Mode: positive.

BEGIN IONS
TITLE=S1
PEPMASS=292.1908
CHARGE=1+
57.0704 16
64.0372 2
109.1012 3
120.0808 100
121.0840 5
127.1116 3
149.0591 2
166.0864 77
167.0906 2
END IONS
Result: Phe-C8:0, C17H25NO3, [M+H]+, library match (level 2). SMILES CCCCCCCC(=O)NC(Cc1ccccc1)C(=O)O. RT = 324 s.
Peaks: 166.0864 C9H12NO2+ (piece *NC(Cc1ccccc1)C(=O)O); 149.0591 C9H9O2+ (piece *C(Cc1ccccc1)C(=O)O); 127.1116 C8H15O+ (piece *C(=O)CCCCCCC); 120.0808 C8H10N+ phenylalanine immonium; 109.1012 C8H13+; 57.0704 C4H9+ (piece *CCCC)

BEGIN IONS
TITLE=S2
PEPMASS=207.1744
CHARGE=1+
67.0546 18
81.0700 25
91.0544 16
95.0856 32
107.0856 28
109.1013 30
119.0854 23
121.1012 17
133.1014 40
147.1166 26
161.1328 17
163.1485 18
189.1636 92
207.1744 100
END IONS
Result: The ion is C14H23O+. RT = 326 s.
Peaks: 207.1744 C14H23O+ precursor; 189.1636 C14H21+; 163.1485 C12H19+; 161.1328 C12H17+; 147.1166 C11H15+; 133.1014 C10H13+; 121.1012 C9H13+; 119.0854 C9H11+; 109.1013 C8H13+; 107.0856 C8H11+; 95.0856 C7H11+; 91.0544 C7H7+; 81.0700 C6H9+; 67.0546 C5H7+

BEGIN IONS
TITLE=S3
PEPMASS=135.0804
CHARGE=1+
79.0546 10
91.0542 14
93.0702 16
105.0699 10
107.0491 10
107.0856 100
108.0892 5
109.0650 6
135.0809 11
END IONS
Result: Likely formula C9H10O ([M+H]+, ion C9H11O+). Likely class: Benzene and substituted derivatives. RT = 335 s.
Peaks: 135.0809 C9H11O+ precursor; 109.0650 C7H9O+; 107.0856 C8H11+; 107.0491 C7H7O+; 105.0699 C8H9+; 93.0702 C7H9+; 91.0542 C7H7+; 79.0546 C6H7+
Ranked candidates for C9H10O [M+H]+: 3,4-Dimethylbenzaldehyde, Cc1ccc(C=O)cc1C (15%); 2,4-Dimethylbenzaldehyde, Cc1ccc(C=O)c(C)c1 (7%); 3,5-Dimethylbenzaldehyde, Cc1cc(C)cc(C=O)c1 (4%); not listed (74%)

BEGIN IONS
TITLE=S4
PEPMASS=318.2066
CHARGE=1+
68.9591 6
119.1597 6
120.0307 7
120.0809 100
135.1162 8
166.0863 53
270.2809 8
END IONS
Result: The ion is C19H28NO3+. Likely class: Carboxylic acids and derivatives. RT = 346 s.
Peaks: 166.0863 C9H12NO2+; 135.1162 C10H15+; 120.0809 C8H10N+

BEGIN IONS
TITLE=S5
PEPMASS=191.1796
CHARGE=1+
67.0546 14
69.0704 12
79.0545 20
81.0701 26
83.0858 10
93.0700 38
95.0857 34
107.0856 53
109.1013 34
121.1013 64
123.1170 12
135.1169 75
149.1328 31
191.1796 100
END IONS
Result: The ion is C14H23+. RT = 350 s.
Peaks: 191.1796 C14H23+ precursor; 149.1328 C11H17+; 135.1169 C10H15+; 123.1170 C9H15+; 121.1013 C9H13+; 109.1013 C8H13+; 107.0856 C8H11+; 95.0857 C7H11+; 93.0700 C7H9+; 83.0858 C6H11+; 81.0701 C6H9+; 79.0545 C6H7+; 69.0704 C5H9+; 67.0546 C5H7+

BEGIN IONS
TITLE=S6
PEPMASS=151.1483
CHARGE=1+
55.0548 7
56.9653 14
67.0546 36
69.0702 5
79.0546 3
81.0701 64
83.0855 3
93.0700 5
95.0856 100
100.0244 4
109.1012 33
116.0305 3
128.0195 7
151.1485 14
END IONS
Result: The ion is C11H19+. RT = 352 s.
Peaks: 151.1485 C11H19+ precursor; 109.1012 C8H13+; 95.0856 C7H11+; 93.0700 C7H9+; 81.0701 C6H9+; 69.0702 C5H9+; 67.0546 C5H7+; 55.0548 C4H7+

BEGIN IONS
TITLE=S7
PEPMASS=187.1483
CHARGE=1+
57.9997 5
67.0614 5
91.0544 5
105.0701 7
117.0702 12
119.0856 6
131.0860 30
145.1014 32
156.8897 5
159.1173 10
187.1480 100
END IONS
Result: The ion is C14H19+. RT = 352 s.
Peaks: 187.1480 C14H19+ precursor; 159.1173 C12H15+; 145.1014 C11H13+; 131.0860 C10H11+; 119.0856 C9H11+; 117.0702 C9H9+; 105.0701 C8H9+; 91.0544 C7H7+

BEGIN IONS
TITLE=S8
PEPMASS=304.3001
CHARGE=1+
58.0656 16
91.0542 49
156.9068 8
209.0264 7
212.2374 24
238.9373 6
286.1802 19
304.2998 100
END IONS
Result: [M]+ of C21H38N: Benzododecinium, CCCCCCCCCCCC[N+](C)(C)Cc1ccccc1, or an isomer much like it. Likely class: Benzene and substituted derivatives. RT = 372 s.
Peaks: 304.2998 C21H38N+ precursor; 212.2374 C14H30N+; 91.0542 C7H7+; 58.0656 C3H8N+
Ranked candidates for C21H38N [M]+: Benzododecinium, CCCCCCCCCCCC[N+](C)(C)Cc1ccccc1 (93%); not listed (7%)

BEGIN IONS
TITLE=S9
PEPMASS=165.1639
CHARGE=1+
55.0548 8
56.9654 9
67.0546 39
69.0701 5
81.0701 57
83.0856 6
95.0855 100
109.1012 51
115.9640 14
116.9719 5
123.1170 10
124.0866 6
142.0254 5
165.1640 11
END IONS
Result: The ion is C12H21+. RT = 375 s.
Peaks: 165.1640 C12H21+ precursor; 123.1170 C9H15+; 109.1012 C8H13+; 95.0855 C7H11+; 83.0856 C6H11+; 81.0701 C6H9+; 69.0701 C5H9+; 67.0546 C5H7+; 55.0548 C4H7+
Ranked candidates for C12H22O [M+H-H2O]+: Geosmin, CC1CCCC2(C)CCCCC12O (6%); dodeca-3,5-dien-2-ol, CCCCCCC=CC=CC(C)O (6%); CCC=CC=CC(O)CCCCC (in silico) (3%); not listed (85%)

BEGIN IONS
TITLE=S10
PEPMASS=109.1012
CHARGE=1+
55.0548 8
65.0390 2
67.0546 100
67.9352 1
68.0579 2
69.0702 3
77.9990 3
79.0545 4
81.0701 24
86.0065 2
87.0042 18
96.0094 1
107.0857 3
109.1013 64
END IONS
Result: The ion is C8H13+. RT = 376 s.
Peaks: 109.1013 C8H13+ precursor; 81.0701 C6H9+; 67.0546 C5H7+; 55.0548 C4H7+

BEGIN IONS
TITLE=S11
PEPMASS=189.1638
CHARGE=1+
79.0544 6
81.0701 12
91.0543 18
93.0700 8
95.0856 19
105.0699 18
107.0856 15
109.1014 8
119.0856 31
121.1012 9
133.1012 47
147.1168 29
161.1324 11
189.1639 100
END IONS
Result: The ion is C14H21+. RT = 376 s.
Peaks: 189.1639 C14H21+ precursor; 161.1324 C12H17+; 147.1168 C11H15+; 133.1012 C10H13+; 121.1012 C9H13+; 119.0856 C9H11+; 109.1014 C8H13+; 107.0856 C8H11+; 105.0699 C8H9+; 95.0856 C7H11+; 93.0700 C7H9+; 91.0543 C7H7+; 81.0701 C6H9+; 79.0544 C6H7+

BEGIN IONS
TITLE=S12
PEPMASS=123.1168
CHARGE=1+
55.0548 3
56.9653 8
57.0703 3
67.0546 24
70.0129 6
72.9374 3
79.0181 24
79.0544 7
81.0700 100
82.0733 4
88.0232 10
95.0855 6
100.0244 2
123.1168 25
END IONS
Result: The ion is C9H15+. RT = 377 s.
Peaks: 123.1168 C9H15+ precursor; 95.0855 C7H11+; 81.0700 C6H9+; 79.0544 C6H7+; 67.0546 C5H7+

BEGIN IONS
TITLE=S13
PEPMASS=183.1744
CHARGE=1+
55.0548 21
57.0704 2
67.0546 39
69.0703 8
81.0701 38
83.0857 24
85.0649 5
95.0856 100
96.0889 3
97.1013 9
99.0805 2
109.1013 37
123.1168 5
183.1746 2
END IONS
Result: Likely formula C12H22O ([M+H]+, ion C12H23O+). RT = 378 s.
Peaks: 183.1746 C12H23O+ precursor; 123.1168 C9H15+; 109.1013 C8H13+; 97.1013 C7H13+; 95.0856 C7H11+; 85.0649 C5H9O+; 83.0857 C6H11+; 81.0701 C6H9+; 69.0703 C5H9+; 67.0546 C5H7+; 55.0548 C4H7+

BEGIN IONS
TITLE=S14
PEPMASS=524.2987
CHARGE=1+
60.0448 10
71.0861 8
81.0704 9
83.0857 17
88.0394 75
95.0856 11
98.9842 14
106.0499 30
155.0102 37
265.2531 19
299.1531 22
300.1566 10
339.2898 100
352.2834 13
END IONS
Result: Lipid LPS 18:1 (C24H46NO9P, [M+H]+); chains and positions are not fixed. RT = 381 s.
Peaks: 352.2834 C21H38NO3+; 339.2898 C21H39O3+; 265.2531 C18H33O+; 155.0102 C3H8O5P+; 106.0499 C3H8NO3+; 98.9842 H4O4P+; 95.0856 C7H11+; 88.0394 C3H6NO2+; 83.0857 C6H11+; 81.0704 C6H9+; 71.0861 C5H11+; 60.0448 C2H6NO+

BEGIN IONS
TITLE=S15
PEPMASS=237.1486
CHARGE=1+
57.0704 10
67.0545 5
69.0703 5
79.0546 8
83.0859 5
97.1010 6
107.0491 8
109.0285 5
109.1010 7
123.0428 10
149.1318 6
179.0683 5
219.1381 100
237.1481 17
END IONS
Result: The ion is C14H21O3+. RT = 391 s.
Peaks: 237.1481 C14H21O3+ precursor; 219.1381 C14H19O2+; 149.1318 C11H17+; 109.1010 C8H13+; 109.0285 C6H5O2+; 107.0491 C7H7O+; 97.1010 C7H13+; 83.0859 C6H11+; 79.0546 C6H7+; 69.0703 C5H9+; 67.0545 C5H7+; 57.0704 C4H9+

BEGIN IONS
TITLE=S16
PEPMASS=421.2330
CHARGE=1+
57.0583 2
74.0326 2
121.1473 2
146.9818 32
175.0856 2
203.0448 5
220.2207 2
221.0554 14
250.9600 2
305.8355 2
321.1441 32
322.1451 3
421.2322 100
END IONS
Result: Likely formula C18H39O7P ([M+Na]+, ion C18H39NaO7P+). Likely class: Organic phosphoric acids and derivatives. RT = 393 s.
Peaks: 421.2322 C18H39NaO7P+ precursor; 321.1441 C12H27NaO6P+; 221.0554 C6H15NaO5P+; 203.0448 C6H13NaO4P+; 146.9818 C2H5NaO4P+
Ranked candidates for C18H39O7P [M+Na]+: Tri(butoxyethyl)phosphate, CCCCOCCOP(=O)(OCCOCCCC)OCCOCCCC (17%); not listed (83%)

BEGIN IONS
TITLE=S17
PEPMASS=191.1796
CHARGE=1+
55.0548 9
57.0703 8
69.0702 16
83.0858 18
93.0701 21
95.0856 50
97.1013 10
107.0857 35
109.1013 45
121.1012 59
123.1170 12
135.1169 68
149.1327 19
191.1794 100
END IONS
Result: The ion is C14H23+. RT = 397 s.
Peaks: 191.1794 C14H23+ precursor; 149.1327 C11H17+; 135.1169 C10H15+; 123.1170 C9H15+; 121.1012 C9H13+; 109.1013 C8H13+; 107.0857 C8H11+; 97.1013 C7H13+; 95.0856 C7H11+; 93.0701 C7H9+; 83.0858 C6H11+; 69.0702 C5H9+; 57.0703 C4H9+; 55.0548 C4H7+

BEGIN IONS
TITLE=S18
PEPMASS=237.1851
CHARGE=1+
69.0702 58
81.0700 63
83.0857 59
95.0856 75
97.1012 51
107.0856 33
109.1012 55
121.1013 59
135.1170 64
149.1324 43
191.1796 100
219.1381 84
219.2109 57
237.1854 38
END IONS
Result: The ion is C15H25O2+. RT = 397 s.
Peaks: 237.1854 C15H25O2+ precursor; 191.1796 C14H23+; 149.1324 C11H17+; 135.1170 C10H15+; 121.1013 C9H13+; 109.1012 C8H13+; 107.0856 C8H11+; 97.1012 C7H13+; 95.0856 C7H11+; 83.0857 C6H11+; 81.0700 C6H9+; 69.0702 C5H9+
Ranked candidates for C15H24O2 [M+H]+: Geranyl tiglate, CC=C(C)C(=O)OCC=C(C)CCC=C(C)C (19%); Latia luciferin, CC(=COC=O)CCC1=C(C)CCCC1(C)C (5%); farnesoic acid, CC(C)=CCCC(C)=CCCC(C)=CC(=O)O (4%); not listed (72%)

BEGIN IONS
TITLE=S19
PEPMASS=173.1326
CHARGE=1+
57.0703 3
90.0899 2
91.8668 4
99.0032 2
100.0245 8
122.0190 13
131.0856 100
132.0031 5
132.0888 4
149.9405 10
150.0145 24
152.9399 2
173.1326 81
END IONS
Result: The ion is C13H17+. RT = 419 s.
Peaks: 173.1326 C13H17+ precursor; 131.0856 C10H11+
Ranked candidates: 1,4,4-trimethyl-2,3-dihydronaphthalen-1-ol, CC1(C)CCC(C)(O)c2ccccc21 as [M+H-H2O]+ (16%); 1,1,6-Trimethyl-1,2-dihydronaphthalene, Cc1ccc2c(c1)C=CCC2(C)C as [M+H]+ (6%); 2-(5,6,7,8-tetrahydronaphthalen-2-yl)propan-2-ol, CC(C)(O)c1ccc2c(c1)CCCC2 as [M+H-H2O]+ (5%); not listed (73%)

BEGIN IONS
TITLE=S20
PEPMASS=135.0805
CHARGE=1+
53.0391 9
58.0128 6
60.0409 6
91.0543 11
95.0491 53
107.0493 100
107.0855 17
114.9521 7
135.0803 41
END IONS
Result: The ion is C9H11O+. Likely class: Phenol ethers. RT = 446 s.
Peaks: 135.0803 C9H11O+ precursor; 107.0855 C8H11+; 107.0493 C7H7O+; 95.0491 C6H7O+; 91.0543 C7H7+; 53.0391 C4H5+

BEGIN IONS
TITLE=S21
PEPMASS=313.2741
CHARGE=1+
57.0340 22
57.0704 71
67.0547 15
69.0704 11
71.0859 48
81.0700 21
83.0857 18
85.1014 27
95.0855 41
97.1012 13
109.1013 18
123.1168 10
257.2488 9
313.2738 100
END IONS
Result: The ion is C19H37O3+. Likely class: Glycerolipids. RT = 466 s.
Peaks: 313.2738 C19H37O3+ precursor; 123.1168 C9H15+; 109.1013 C8H13+; 97.1012 C7H13+; 95.0855 C7H11+; 85.1014 C6H13+; 83.0857 C6H11+; 81.0700 C6H9+; 71.0859 C5H11+; 69.0704 C5H9+; 67.0547 C5H7+; 57.0704 C4H9+; 57.0340 C3H5O+

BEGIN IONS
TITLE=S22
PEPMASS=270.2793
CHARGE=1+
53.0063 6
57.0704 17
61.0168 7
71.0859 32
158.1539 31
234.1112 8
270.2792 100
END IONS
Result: Likely formula C17H35NO ([M+H]+, ion C17H36NO+). RT = 471 s.
Peaks: 270.2792 C17H36NO+ precursor; 158.1539 C9H20NO+; 71.0859 C5H11+; 57.0704 C4H9+
Ranked candidates for C17H35NO [M+H]+: N,N-bis(2-ethylhexyl)formamide, CCCCC(CC)CN(C=O)CC(CC)CCCC (28%); N,N-dioctylformamide, CCCCCCCCN(C=O)CCCCCCCC (6%); N-octylnonanamide, CCCCCCCCNC(=O)CCCCCCCC (4%); not listed (62%)

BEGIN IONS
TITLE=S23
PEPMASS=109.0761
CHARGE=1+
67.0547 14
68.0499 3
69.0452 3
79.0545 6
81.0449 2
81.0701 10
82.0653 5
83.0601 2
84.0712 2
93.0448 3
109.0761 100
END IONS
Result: Likely formula C6H8N2 ([M+H]+, ion C6H9N2+). RT = 599 s.
Peaks: 109.0761 C6H9N2+ precursor; 93.0448 C5H5N2+; 83.0601 C4H7N2+; 82.0653 C5H8N+; 81.0449 C4H5N2+; 69.0452 C3H5N2+; 68.0499 C4H6N+; 67.0547 C5H7+
Ranked candidates for C6H8N2 [M+H]+: 2,6-dimethylpyrazine, Cc1cncc(C)n1 (14%); 2,5-dimethylpyrazine, Cc1cnc(C)cn1 (5%); not listed (81%)

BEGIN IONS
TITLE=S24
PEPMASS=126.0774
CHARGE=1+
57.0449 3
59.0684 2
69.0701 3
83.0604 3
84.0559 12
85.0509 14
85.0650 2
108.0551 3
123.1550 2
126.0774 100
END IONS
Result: The ion is C4H8N5+. Likely class: Triazines. RT = 639 s.
Peaks: 126.0774 C4H8N5+ precursor; 84.0559 C3H6N3+; 57.0449 C2H5N2+

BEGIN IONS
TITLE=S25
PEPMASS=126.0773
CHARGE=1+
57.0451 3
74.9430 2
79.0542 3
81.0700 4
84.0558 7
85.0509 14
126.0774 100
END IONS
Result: The ion is C4H8N5+. Likely class: Triazines. RT = 670 s.
Peaks: 126.0774 C4H8N5+ precursor; 84.0558 C3H6N3+; 57.0451 C2H5N2+

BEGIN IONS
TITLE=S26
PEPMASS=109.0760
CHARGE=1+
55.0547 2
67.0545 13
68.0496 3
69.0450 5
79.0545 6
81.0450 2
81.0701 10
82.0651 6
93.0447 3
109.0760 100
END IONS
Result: Likely formula C6H8N2 ([M+H]+, ion C6H9N2+). RT = 684 s.
Peaks: 109.0760 C6H9N2+ precursor; 93.0447 C5H5N2+; 82.0651 C5H8N+; 81.0450 C4H5N2+; 69.0450 C3H5N2+; 68.0496 C4H6N+; 67.0545 C5H7+; 55.0547 C4H7+
Ranked candidates for C6H8N2 [M+H]+: 2,6-dimethylpyrazine, Cc1cncc(C)n1 (14%); 2,5-dimethylpyrazine, Cc1cnc(C)cn1 (5%); not listed (81%)

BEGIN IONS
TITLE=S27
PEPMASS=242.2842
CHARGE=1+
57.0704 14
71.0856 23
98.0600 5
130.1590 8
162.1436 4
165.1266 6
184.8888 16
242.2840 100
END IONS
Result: The ion is C16H36N+. Likely class: Organonitrogen compounds. RT = 707 s.
Peaks: 242.2840 C16H36N+ precursor; 130.1590 C8H20N+; 71.0856 C5H11+; 57.0704 C4H9+

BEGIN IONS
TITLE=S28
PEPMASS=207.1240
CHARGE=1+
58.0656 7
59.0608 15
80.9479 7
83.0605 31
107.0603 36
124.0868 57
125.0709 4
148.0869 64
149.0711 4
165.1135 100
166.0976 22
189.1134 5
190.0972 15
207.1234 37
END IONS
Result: The ion is C10H15N4O+. RT = 708 s.
Peaks: 207.1234 C10H15N4O+ precursor; 190.0972 C10H12N3O+; 189.1134 C10H13N4+; 166.0976 C8H12N3O+; 165.1135 C8H13N4+; 149.0711 C8H9N2O+; 148.0869 C8H10N3+; 125.0709 C6H9N2O+; 124.0868 C6H10N3+; 107.0603 C6H7N2+; 83.0605 C4H7N2+; 59.0608 C2H7N2+; 58.0656 C3H8N+

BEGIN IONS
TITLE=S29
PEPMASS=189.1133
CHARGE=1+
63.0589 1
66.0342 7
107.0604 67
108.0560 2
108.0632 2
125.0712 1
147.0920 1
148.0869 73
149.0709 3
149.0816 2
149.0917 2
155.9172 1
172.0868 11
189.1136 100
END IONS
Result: The ion is C10H13N4+. RT = 708 s.
Peaks: 189.1136 C10H13N4+ precursor; 172.0868 C10H10N3+; 148.0869 C8H10N3+; 107.0604 C6H7N2+; 66.0342 C4H4N+

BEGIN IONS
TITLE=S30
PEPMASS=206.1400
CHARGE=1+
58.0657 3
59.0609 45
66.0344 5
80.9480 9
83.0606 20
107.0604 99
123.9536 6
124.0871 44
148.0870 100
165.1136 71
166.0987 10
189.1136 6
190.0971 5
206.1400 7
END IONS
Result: The ion is C10H16N5+. RT = 710 s.
Peaks: 206.1400 C10H16N5+ precursor; 189.1136 C10H13N4+; 165.1136 C8H13N4+; 148.0870 C8H10N3+; 124.0871 C6H10N3+; 107.0604 C6H7N2+; 83.0606 C4H7N2+; 66.0344 C4H4N+; 59.0609 C2H7N2+

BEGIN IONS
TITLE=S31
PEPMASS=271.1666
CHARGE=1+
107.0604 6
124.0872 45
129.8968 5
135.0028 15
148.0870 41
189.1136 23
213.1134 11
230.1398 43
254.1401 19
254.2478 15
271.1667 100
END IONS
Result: Best ion formula, uncertain: C14H19N6+. RT = 710 s.
Peaks: 271.1667 C14H19N6+ precursor; 254.1401 C14H16N5+; 230.1398 C12H16N5+; 213.1134 C12H13N4+; 189.1136 C10H13N4+; 148.0870 C8H10N3+; 124.0872 C6H10N3+; 107.0604 C6H7N2+

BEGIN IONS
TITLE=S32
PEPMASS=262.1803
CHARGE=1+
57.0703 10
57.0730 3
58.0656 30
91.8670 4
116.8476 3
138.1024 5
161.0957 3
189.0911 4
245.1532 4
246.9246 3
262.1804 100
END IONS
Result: The ion is C16H24NO2+. RT = 711 s.
Peaks: 262.1804 C16H24NO2+ precursor; 245.1532 C16H21O2+; 189.0911 C12H13O2+; 161.0957 C11H13O+; 58.0656 C3H8N+; 57.0703 C4H9+

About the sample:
Organism: Pseudomonas psychrophila
Mass spectrometer: Q Exactive
Study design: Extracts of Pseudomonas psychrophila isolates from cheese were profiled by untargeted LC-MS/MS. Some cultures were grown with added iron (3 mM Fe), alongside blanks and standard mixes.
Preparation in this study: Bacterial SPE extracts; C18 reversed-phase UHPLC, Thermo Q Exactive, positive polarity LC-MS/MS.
Sample: method: C18 RP, positive, Q Exactive
Dataset: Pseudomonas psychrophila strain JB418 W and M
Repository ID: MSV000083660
